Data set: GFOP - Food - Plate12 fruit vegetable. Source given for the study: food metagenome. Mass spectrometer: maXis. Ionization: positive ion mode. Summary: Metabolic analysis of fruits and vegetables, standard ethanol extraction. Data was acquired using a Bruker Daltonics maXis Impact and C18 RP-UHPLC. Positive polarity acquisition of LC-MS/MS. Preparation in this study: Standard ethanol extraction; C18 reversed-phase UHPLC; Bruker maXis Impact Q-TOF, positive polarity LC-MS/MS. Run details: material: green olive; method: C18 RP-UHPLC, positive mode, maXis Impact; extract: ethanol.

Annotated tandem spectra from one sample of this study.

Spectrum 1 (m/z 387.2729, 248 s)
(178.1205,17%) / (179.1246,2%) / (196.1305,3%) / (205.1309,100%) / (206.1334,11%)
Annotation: The ion is C20H36N4NaO2+.
Peaks:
205.1309 C10H18N2NaO+
178.1205 C9H17NNaO+

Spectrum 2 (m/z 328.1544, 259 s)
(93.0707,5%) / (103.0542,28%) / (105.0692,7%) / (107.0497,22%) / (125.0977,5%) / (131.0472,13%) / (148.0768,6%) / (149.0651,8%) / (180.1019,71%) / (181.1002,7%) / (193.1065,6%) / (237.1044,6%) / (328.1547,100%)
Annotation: The ion is C19H22NO4+.
Peaks:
328.1547 C19H22NO4+ (precursor)
181.1002 C14H13+
180.1019 C10H14NO2+
107.0497 C7H7O+
105.0692 C8H9+
103.0542 C8H7+
93.0707 C7H9+

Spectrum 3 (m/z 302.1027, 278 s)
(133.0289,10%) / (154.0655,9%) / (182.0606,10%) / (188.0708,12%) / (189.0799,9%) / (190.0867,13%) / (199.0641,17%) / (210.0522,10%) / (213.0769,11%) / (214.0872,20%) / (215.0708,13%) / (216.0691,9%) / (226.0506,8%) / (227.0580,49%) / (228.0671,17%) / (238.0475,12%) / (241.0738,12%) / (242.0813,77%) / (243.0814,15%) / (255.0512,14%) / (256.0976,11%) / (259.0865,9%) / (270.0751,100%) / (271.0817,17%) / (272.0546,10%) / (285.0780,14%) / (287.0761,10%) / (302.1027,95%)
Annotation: Ion C16H16NO5+, likely [M+H]+ of C16H15NO5; structure open.
Peaks:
302.1027 C16H16NO5+ (precursor)
272.0546 C14H10NO5+
270.0751 C15H12NO4+
256.0976 C15H14NO3+
255.0512 C14H9NO4+•
242.0813 C14H12NO3+
241.0738 C14H11NO3+•
227.0580 C13H9NO3+•
226.0506 C13H8NO3+
215.0708 C13H11O3+
210.0522 C10H10O5+•
190.0867 C11H12NO2+
188.0708 C11H10NO2+
182.0606 C12H8NO+
154.0655 C11H8N+
133.0289 C8H5O2+

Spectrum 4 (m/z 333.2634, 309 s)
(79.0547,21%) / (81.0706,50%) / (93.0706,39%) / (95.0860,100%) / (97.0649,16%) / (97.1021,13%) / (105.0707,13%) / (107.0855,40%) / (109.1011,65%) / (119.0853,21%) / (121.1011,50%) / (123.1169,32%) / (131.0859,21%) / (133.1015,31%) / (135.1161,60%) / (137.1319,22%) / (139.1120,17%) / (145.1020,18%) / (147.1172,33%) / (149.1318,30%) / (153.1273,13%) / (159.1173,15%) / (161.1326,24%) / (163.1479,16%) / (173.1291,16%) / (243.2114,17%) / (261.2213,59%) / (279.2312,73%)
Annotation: Ion C18H37O5+, likely [M+H]+ of C18H36O5; structure open. Class: Fatty Acyls.
Peaks:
279.2312 C18H31O2+
261.2213 C18H29O+
243.2114 C18H27+
163.1479 C12H19+
161.1326 C12H17+
159.1173 C12H15+
153.1273 C10H17O+
149.1318 C11H17+
147.1172 C11H15+
145.1020 C11H13+
139.1120 C9H15O+
137.1319 C10H17+
135.1161 C10H15+
133.1015 C10H13+
131.0859 C10H11+
123.1169 C9H15+
121.1011 C9H13+
119.0853 C9H11+
109.1011 C8H13+
107.0855 C8H11+
105.0707 C8H9+
97.0649 C6H9O+
95.0860 C7H11+
93.0706 C7H9+
81.0706 C6H9+
79.0547 C6H7+

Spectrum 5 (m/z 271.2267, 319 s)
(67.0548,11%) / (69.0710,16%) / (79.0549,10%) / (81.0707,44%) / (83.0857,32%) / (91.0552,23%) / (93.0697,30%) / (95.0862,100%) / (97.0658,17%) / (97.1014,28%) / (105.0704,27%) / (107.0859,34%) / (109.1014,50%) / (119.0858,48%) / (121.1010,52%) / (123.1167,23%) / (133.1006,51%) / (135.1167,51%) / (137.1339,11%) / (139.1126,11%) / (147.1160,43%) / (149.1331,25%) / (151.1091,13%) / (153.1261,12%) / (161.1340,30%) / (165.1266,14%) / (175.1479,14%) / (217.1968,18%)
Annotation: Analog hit: FA 18:2;O | [M+H]+ | delta -26.0157 | -C2H2. 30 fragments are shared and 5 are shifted. That gives C16H30O3 ([M+H]+). Most simply C2H2 fewer, position undetermined. The link is tentative.
Peaks:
149.1331 C11H17+
147.1160 C11H15+
135.1167 C10H15+
133.1006 C10H13+
123.1167 C9H15+
121.1010 C9H13+
119.0858 C9H11+
109.1014 C8H13+
107.0859 C8H11+
105.0704 C8H9+
97.1014 C7H13+
95.0862 C7H11+
93.0697 C7H9+
83.0857 C6H11+
81.0707 C6H9+
79.0549 C6H7+
67.0548 C5H7+

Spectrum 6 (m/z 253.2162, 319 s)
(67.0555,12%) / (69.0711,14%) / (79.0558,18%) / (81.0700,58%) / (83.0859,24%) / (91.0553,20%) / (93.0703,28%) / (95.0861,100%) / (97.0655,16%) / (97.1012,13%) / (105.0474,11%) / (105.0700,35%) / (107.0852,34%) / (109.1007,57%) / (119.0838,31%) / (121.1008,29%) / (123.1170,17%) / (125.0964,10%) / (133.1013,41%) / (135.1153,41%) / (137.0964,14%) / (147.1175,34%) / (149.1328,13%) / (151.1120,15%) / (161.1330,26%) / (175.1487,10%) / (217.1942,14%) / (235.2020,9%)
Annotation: The ion is C16H29O2+.
Peaks:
217.1942 C16H25+
175.1487 C13H19+
151.1120 C10H15O+
149.1328 C11H17+
137.0964 C9H13O+
133.1013 C10H13+
125.0964 C8H13O+
123.1170 C9H15+
121.1008 C9H13+
109.1007 C8H13+
107.0852 C8H11+
105.0700 C8H9+
97.1012 C7H13+
97.0655 C6H9O+
95.0861 C7H11+
93.0703 C7H9+
83.0859 C6H11+
81.0700 C6H9+

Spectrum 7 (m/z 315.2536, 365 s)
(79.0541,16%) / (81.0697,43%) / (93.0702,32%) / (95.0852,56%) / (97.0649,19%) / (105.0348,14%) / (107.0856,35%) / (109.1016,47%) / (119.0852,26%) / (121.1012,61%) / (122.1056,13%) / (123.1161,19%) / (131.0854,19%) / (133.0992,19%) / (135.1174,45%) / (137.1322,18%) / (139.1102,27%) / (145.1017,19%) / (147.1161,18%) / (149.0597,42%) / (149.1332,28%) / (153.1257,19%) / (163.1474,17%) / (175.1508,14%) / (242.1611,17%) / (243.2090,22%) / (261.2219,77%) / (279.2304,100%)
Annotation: Ion formula probably C18H35O4+.
Peaks:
279.2304 C18H31O2+
261.2219 C18H29O+
163.1474 C12H19+
149.1332 C11H17+
147.1161 C11H15+
145.1017 C11H13+
137.1322 C10H17+
135.1174 C10H15+
131.0854 C10H11+
123.1161 C9H15+
121.1012 C9H13+
119.0852 C9H11+
109.1016 C8H13+
107.0856 C8H11+
97.0649 C6H9O+
95.0852 C7H11+
93.0702 C7H9+
81.0697 C6H9+
79.0541 C6H7+

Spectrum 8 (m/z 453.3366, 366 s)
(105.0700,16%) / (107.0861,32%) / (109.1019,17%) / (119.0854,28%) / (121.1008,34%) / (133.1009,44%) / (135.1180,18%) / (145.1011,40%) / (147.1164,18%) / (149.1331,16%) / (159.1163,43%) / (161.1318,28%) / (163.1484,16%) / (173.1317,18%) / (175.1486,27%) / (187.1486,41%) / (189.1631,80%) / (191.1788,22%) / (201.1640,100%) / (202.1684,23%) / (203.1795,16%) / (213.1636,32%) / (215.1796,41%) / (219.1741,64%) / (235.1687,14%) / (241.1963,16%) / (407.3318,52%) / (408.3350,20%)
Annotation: The ion is C30H45O3+. Class: Prenol lipids.
Peaks:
407.3318 C29H43O+
235.1687 C15H23O2+
219.1741 C15H23O+
215.1796 C16H23+
213.1636 C16H21+
203.1795 C15H23+
201.1640 C15H21+
191.1788 C14H23+
189.1631 C14H21+
187.1486 C14H19+
175.1486 C13H19+
173.1317 C13H17+
163.1484 C12H19+
161.1318 C12H17+
159.1163 C12H15+
149.1331 C11H17+
147.1164 C11H15+
145.1011 C11H13+
133.1009 C10H13+
121.1008 C9H13+
119.0854 C9H11+
109.1019 C8H13+
107.0861 C8H11+
105.0700 C8H9+

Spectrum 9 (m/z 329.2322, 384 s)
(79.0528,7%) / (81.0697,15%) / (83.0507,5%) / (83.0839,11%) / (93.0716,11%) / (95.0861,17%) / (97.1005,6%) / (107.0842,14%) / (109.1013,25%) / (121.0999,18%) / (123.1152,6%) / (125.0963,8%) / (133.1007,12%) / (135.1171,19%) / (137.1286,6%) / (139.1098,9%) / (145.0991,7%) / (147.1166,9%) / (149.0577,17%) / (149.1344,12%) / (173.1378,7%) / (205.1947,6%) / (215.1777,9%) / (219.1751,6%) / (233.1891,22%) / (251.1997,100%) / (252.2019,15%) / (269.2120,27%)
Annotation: Ion C18H33O5+, likely [M+H]+ of C18H32O5; structure open.
Peaks:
269.2120 C16H29O3+
251.1997 C16H27O2+
233.1891 C16H25O+
219.1751 C15H23O+
205.1947 C15H25+
147.1166 C11H15+
135.1171 C10H15+
133.1007 C10H13+
125.0963 C8H13O+
109.1013 C8H13+
97.1005 C7H13+
95.0861 C7H11+
81.0697 C6H9+
Chance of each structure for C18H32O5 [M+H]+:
CC(=O)OCCCCCCCC(=O)CCCCCCCC(=O)O (in silico) 0.12
CC(=O)OCCCCCCC(=O)CCCCCCCCC(=O)O (in silico) 0.03
not listed 0.85

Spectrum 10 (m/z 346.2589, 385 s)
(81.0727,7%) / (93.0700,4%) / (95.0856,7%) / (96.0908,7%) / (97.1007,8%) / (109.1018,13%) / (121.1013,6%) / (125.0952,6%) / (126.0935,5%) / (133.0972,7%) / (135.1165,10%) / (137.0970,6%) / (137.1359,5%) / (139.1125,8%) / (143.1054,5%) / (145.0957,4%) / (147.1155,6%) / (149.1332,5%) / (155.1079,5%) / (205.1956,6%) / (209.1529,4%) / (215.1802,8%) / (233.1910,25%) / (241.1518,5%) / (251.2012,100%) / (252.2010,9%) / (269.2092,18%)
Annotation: The ion is C18H36NO5+. This ion alone may not settle the call.
Peaks:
251.2012 C16H27O2+
215.1802 C16H23+
205.1956 C15H25+
149.1332 C11H17+
139.1125 C9H15O+
135.1165 C10H15+
125.0952 C8H13O+
121.1013 C9H13+
109.1018 C8H13+
97.1007 C7H13+
95.0856 C7H11+
93.0700 C7H9+

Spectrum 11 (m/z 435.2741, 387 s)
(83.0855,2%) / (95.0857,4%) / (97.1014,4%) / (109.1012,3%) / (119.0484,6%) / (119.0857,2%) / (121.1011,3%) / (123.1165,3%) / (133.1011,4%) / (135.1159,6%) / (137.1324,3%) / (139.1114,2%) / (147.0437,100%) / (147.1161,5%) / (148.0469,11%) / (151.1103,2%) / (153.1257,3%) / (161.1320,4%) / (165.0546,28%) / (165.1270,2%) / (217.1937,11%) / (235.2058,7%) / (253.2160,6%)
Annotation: Ion C25H39O6+, likely [M+H]+ of C25H38O6; structure open.
Peaks:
253.2160 C16H29O2+
235.2058 C16H27O+
165.0546 C9H9O3+
147.1161 C11H15+
147.0437 C9H7O2+
135.1159 C10H15+
133.1011 C10H13+
119.0484 C8H7O+
97.1014 C7H13+

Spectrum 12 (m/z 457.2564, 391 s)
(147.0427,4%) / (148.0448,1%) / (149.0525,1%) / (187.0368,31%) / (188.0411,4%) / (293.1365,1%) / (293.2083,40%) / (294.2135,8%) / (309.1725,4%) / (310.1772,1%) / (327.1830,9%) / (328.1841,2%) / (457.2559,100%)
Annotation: Ion C25H38NaO6+, likely [M+Na]+ of C25H38O6; structure open.
Peaks:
457.2559 C25H38NaO6+ (precursor)
293.2083 C16H30NaO3+
187.0368 C9H8NaO3+

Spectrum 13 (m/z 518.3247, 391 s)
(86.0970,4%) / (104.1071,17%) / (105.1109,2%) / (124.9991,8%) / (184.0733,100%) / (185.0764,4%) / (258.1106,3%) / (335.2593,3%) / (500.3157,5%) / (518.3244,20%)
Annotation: Fragments are those of a lysophosphatidylcholine. Mass fits LPC 18:3, C26H48NO7P, as [M+H]+.
Peaks:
518.3244 C26H49NO7P+ (precursor)
184.0733 C5H15NO4P+
124.9991 C2H6O4P+
104.1071 C5H14NO+

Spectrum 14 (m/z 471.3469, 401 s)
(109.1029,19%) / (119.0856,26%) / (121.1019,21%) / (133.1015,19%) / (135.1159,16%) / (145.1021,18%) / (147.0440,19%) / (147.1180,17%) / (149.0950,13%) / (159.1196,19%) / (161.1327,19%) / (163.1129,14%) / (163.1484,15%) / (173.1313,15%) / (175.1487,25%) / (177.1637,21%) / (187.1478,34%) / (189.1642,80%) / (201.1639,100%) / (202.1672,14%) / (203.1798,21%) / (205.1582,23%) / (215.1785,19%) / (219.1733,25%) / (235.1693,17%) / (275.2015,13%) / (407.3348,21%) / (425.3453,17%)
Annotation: The ion is C30H47O4+. Class: Prenol lipids.
Peaks:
275.2015 C18H27O2+
235.1693 C15H23O2+
219.1733 C15H23O+
215.1785 C16H23+
205.1582 C14H21O+
203.1798 C15H23+
201.1639 C15H21+
189.1642 C14H21+
187.1478 C14H19+
177.1637 C13H21+
175.1487 C13H19+
163.1484 C12H19+
161.1327 C12H17+
149.0950 C10H13O+
147.0440 C9H7O2+
135.1159 C10H15+
133.1015 C10H13+
121.1019 C9H13+
119.0856 C9H11+

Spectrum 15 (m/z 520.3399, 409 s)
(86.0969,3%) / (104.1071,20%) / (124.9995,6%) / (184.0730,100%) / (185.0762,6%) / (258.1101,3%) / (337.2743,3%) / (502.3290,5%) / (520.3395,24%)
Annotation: Fragments are those of a lysophosphatidylcholine. Mass fits LPC 18:2, C26H50NO7P, as [M+H]+. Double-bond position and branching are not determined.
Peaks:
520.3395 C26H51NO7P+ (precursor)
502.3290 C26H49NO6P+
184.0730 C5H15NO4P+
124.9995 C2H6O4P+
104.1071 C5H14NO+

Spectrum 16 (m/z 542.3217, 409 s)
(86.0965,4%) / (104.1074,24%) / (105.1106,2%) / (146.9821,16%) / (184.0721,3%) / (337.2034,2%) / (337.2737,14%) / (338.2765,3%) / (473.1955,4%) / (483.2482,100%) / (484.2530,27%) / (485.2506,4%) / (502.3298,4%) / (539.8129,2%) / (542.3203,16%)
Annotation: Ion C26H50NNaO7P+, likely [M+Na]+ of C26H50NO7P; structure open. Class: Glycerophospholipids.
Peaks:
542.3203 C26H50NNaO7P+ (precursor)
502.3298 C26H49NO6P+
483.2482 C23H41NaO7P+
337.2737 C21H37O3+
146.9821 C2H5NaO4P+
104.1074 C5H14NO+
86.0965 C5H12N+

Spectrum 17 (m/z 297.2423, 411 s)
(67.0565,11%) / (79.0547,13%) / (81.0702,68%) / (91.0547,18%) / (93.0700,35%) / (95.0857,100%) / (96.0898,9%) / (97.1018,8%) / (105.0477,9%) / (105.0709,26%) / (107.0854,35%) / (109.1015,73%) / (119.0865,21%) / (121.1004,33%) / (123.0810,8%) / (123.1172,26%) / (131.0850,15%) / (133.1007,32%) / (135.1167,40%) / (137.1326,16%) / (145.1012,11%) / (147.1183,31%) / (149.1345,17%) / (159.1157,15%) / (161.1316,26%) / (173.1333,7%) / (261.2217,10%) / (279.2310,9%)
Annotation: The ion is C18H33O3+.
Peaks:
279.2310 C18H31O2+
261.2217 C18H29O+
161.1316 C12H17+
159.1157 C12H15+
145.1012 C11H13+
137.1326 C10H17+
135.1167 C10H15+
133.1007 C10H13+
131.0850 C10H11+
123.1172 C9H15+
123.0810 C8H11O+
121.1004 C9H13+
109.1015 C8H13+
107.0854 C8H11+
97.1018 C7H13+
95.0857 C7H11+
93.0700 C7H9+
91.0547 C7H7+
81.0702 C6H9+
79.0547 C6H7+

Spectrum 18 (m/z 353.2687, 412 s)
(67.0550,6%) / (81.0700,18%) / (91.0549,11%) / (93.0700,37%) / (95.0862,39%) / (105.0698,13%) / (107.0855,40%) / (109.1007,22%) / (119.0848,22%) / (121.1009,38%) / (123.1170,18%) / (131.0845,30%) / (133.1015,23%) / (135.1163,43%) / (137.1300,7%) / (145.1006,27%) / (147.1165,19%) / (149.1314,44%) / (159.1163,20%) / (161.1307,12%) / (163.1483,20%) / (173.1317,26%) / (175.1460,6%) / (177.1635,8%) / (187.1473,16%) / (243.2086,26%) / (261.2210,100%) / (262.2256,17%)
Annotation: Ion C21H37O4+, likely [M+H]+ of C21H36O4; structure open.
Peaks:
261.2210 C18H29O+
187.1473 C14H19+
177.1635 C13H21+
173.1317 C13H17+
163.1483 C12H19+
159.1163 C12H15+
149.1314 C11H17+
147.1165 C11H15+
145.1006 C11H13+
135.1163 C10H15+
133.1015 C10H13+
131.0845 C10H11+
123.1170 C9H15+
121.1009 C9H13+
119.0848 C9H11+
109.1007 C8H13+
107.0855 C8H11+
105.0698 C8H9+
95.0862 C7H11+
93.0700 C7H9+
91.0549 C7H7+
81.0700 C6H9+
67.0550 C5H7+

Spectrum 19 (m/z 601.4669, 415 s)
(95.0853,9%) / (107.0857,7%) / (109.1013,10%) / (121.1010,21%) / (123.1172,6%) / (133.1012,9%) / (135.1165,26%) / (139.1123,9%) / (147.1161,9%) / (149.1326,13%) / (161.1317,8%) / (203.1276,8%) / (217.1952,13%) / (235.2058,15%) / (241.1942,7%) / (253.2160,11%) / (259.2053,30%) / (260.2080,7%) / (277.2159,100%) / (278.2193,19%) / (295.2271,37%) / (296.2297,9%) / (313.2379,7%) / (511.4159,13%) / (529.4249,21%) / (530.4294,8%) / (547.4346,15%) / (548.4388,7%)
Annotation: Ion C34H65O8+, likely [M+H]+ of C34H64O8; structure open.
Peaks:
547.4346 C34H59O5+
529.4249 C34H57O4+
511.4159 C34H55O3+
313.2379 C18H33O4+
295.2271 C18H31O3+
277.2159 C18H29O2+
259.2053 C18H27O+
253.2160 C16H29O2+
241.1942 C18H25+
235.2058 C16H27O+
217.1952 C16H25+
203.1276 C10H19O4+
161.1317 C12H17+
149.1326 C11H17+
147.1161 C11H15+
139.1123 C9H15O+
135.1165 C10H15+
133.1012 C10H13+
123.1172 C9H15+
121.1010 C9H13+
109.1013 C8H13+
107.0857 C8H11+
95.0853 C7H11+

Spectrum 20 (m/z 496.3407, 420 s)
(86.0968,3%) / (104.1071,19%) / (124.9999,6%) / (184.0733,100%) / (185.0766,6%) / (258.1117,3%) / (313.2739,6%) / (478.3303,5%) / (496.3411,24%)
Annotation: Fragments are those of a lysophosphatidylcholine. Mass fits LPC 16:0, C24H50NO7P, as [M+H]+. The spectrum gives chain length, not branching or attachment site.
Peaks:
496.3411 C24H51NO7P+ (precursor)
478.3303 C24H49NO6P+
313.2739 C19H37O3+
184.0733 C5H15NO4P+
124.9999 C2H6O4P+
104.1071 C5H14NO+

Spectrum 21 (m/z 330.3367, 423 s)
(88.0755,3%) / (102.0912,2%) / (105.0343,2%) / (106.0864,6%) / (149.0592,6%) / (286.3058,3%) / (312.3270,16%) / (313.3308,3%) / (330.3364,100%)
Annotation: The ion is C20H44NO2+. Class: Fatty Acyls.
Peaks:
330.3364 C20H44NO2+ (precursor)
312.3270 C20H42NO+

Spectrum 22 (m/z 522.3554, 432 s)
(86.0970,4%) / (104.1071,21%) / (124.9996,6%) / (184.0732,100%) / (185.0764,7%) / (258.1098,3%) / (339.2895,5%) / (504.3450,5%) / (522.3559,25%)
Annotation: LPC 18:1, C26H52NO7P, [M+H]+; lysophosphatidylcholine by its class-specific fragments.
Peaks:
522.3559 C26H53NO7P+ (precursor)
504.3450 C26H51NO6P+
339.2895 C21H39O3+
184.0732 C5H15NO4P+
124.9996 C2H6O4P+
104.1071 C5H14NO+
